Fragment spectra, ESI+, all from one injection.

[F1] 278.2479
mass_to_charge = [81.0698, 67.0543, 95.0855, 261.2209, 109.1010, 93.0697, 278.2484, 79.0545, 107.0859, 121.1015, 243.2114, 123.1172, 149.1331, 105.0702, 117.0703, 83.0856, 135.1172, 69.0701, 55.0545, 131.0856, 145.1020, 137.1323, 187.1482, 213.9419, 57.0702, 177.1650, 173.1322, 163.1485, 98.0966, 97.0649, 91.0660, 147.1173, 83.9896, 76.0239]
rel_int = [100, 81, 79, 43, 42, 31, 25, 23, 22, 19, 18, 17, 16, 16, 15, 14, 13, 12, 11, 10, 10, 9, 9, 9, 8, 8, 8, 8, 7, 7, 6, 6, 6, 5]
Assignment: Ion formula C18H32NO+; adduct and structure open. Elutes at 6.8 min.
Fragment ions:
- 55.0545 C4H7+
- 57.0702 C4H9+
- 67.0543 C5H7+
- 69.0701 C5H9+
- 79.0545 C6H7+
- 81.0698 C6H9+
- 83.0856 C6H11+
- 93.0697 C7H9+
- 95.0855 C7H11+
- 97.0649 C6H9O+
- 98.0966 C6H12N+
- 105.0702 C8H9+
- 107.0859 C8H11+
- 109.1010 C8H13+
- 117.0703 C9H9+
- 121.1015 C9H13+
- 123.1172 C9H15+
- 131.0856 C10H11+
- 135.1172 C10H15+
- 137.1323 C10H17+
- 145.1020 C11H13+
- 147.1173 C11H15+
- 149.1331 C11H17+
- 163.1485 C12H19+
- 243.2114 C18H27+ (H2O + NH3 lost)
- 261.2209 C18H29O+ (NH3 lost)
- 278.2484 precursor

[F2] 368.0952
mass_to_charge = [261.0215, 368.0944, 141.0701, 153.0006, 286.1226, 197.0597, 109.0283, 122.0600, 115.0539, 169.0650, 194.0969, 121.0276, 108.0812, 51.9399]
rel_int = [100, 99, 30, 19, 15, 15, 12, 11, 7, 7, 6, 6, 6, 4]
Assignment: Ion formula C20H18NO4S+; adduct and structure open. Elutes at 4.3 min.
Fragment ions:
- 108.0812 C7H10N+
- 109.0283 C6H5O2+
- 115.0539 C9H7+
- 121.0276 C7H5O2+
- 122.0600 C7H8NO+
- 141.0701 C11H9+
- 153.0006 C7H5O2S+
- 169.0650 C12H9O+
- 194.0969 C14H12N+
- 197.0597 C13H9O2+
- 261.0215 C13H9O4S+
- 286.1226 C20H16NO+ (H2O3S lost)
- 368.0944 precursor

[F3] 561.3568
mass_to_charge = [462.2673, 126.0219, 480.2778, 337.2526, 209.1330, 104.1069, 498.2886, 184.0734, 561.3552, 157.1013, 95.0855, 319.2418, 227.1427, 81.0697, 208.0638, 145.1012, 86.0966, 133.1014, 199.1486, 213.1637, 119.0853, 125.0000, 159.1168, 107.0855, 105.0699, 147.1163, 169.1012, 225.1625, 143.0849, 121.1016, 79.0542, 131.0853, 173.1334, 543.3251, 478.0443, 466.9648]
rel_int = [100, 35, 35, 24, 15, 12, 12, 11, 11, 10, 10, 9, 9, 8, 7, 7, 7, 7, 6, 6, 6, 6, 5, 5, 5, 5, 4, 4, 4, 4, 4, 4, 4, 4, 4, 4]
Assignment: Ion C28H53N2O7S+, likely [M+NH4]+ of C28H49NO7S; structure open. Class: Steroids and steroid derivatives. Elutes at 6.4 min.
Fragment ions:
- 81.0697 C6H9+
- 86.0966 C5H12N+
- 95.0855 C7H11+
- 104.1069 C5H14NO+
- 105.0699 C8H9+
- 107.0855 C8H11+
- 119.0853 C9H11+
- 126.0219 C2H8NO3S+
- 133.1014 C10H13+
- 143.0849 C11H11+
- 145.1012 C11H13+
- 147.1163 C11H15+
- 157.1013 C12H13+
- 159.1168 C12H15+
- 169.1012 C13H13+
- 184.0734 C9H12O4+•
- 199.1486 C15H19+
- 208.0638 C7H14NO4S+
- 209.1330 C16H17+
- 213.1637 C16H21+
- 227.1427 C16H19O+
- 319.2418 C16H35N2O2S+
- 337.2526 C16H37N2O3S+
- 462.2673 C26H40NO4S+ (C2H13NO3 lost)
- 480.2778 C26H42NO5S+ (C2H11NO2 lost)
- 498.2886 C26H44NO6S+ (C2H9NO lost)
- 561.3552 precursor
Ranked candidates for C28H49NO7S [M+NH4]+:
- 0.07 CCOC1CCC2(C)C(C1)CC(O)C1C2CC(O)C2(C)C(C(C)CCC(=O)NCCS(=O)(=O)O)CCC12 (in silico)
- 0.06 CCOC1CC2CC(O)CCC2(C)C2CC(O)C3(C)C(C(C)CCC(=O)NCCS(=O)(=O)O)CCC3C12 (in silico)
- 0.87 other

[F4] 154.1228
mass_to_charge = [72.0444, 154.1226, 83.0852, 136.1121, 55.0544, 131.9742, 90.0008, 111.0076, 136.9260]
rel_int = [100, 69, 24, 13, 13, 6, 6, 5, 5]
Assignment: Ion formula C9H16NO+; adduct and structure open. Elutes at 4.7 min.
Fragment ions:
- 55.0544 C4H7+ (C5H9NO lost)
- 72.0444 C3H6NO+ (C6H10 lost)
- 83.0852 C6H11+ (C3H5NO lost)
- 136.1121 C9H14N+ (H2O lost)
- 154.1226 precursor

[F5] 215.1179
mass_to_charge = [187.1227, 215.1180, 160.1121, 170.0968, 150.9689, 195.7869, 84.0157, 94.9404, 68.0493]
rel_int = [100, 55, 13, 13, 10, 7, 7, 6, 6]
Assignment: Ion formula C13H15N2O+; adduct and structure open. Elutes at 2.7 min.
Fragment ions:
- 68.0493 C4H6N+
- 160.1121 C11H14N+ (C2HNO lost)
- 170.0968 C12H12N+ (CH3NO lost)
- 187.1227 C12H15N2+ (CO lost)
- 215.1180 precursor

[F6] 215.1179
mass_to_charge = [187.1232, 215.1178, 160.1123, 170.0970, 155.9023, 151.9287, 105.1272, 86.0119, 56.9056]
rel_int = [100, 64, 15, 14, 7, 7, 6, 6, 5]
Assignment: Ion formula C13H15N2O+; adduct and structure open. Elutes at 2.2 min.
Fragment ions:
- 160.1123 C11H14N+ (C2HNO lost)
- 170.0970 C12H12N+ (CH3NO lost)
- 187.1232 C12H15N2+ (CO lost)
- 215.1178 precursor

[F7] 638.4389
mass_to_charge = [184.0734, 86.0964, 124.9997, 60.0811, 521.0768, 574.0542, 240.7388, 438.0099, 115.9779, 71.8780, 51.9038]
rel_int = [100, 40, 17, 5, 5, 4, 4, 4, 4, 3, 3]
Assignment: Ion formula C32H65NO9P+; adduct and structure open. Class: Glycerophospholipids. Elutes at 8.0 min.
Fragment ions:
- 60.0811 C3H10N+
- 86.0964 C5H12N+
- 124.9997 C2H6O4P+
- 184.0734 C5H15NO4P+

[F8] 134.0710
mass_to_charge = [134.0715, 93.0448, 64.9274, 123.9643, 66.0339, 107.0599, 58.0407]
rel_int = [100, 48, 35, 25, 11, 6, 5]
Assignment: Ion formula C7H8N3+; adduct and structure open. Elutes at 1.0 min.
Fragment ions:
- 66.0339 C4H4N+ (C3H4N2 lost)
- 93.0448 C5H5N2+ (C2H3N lost)
- 107.0599 C6H7N2+ (HCN lost)
- 134.0715 precursor

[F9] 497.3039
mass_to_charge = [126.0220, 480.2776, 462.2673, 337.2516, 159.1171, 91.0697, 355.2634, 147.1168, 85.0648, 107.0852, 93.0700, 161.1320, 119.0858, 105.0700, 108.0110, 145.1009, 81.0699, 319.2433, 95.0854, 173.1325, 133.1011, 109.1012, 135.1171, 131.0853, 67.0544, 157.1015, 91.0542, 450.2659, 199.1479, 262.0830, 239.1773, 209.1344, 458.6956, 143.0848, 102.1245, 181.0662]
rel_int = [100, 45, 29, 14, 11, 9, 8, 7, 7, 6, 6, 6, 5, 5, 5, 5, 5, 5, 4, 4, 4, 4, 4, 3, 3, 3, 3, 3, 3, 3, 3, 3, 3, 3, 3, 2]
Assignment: Ion formula C26H45N2O5S+; adduct and structure open. Class: Steroids and steroid derivatives. Elutes at 5.2 min.
Fragment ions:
- 81.0699 C6H9+
- 85.0648 C5H9O+
- 93.0700 C7H9+
- 95.0854 C7H11+
- 105.0700 C8H9+
- 107.0852 C8H11+
- 108.0110 C2H6NO2S+
- 119.0858 C9H11+
- 126.0220 C2H8NO3S+
- 133.1011 C10H13+
- 145.1009 C11H13+
- 147.1168 C11H15+
- 159.1171 C12H15+
- 161.1320 C12H17+
- 173.1325 C13H17+
- 355.2634 C24H35O2+
- 462.2673 C26H40NO4S+ (H2O + NH3 lost)
- 480.2776 C26H42NO5S+ (NH3 lost)
Ranked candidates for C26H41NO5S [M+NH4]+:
- 0.10 CC(CCC(=O)NCCS(=O)(=O)O)C1CCC2C3C=CC4CC(=O)CCC4(C)C3CCC12C (in silico)
- 0.04 CC(CCC(=O)NCCS(=O)(=O)O)C1CCC2C3C(=O)CC4CC=CCC4(C)C3CCC12C (in silico)
- 0.86 other

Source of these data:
Source: Mus musculus
Mass spectrometer: Q Exactive
Extract: 70% methanol
Material: gallbladder
Data set: BAAT knockout mouse metabolome
Repository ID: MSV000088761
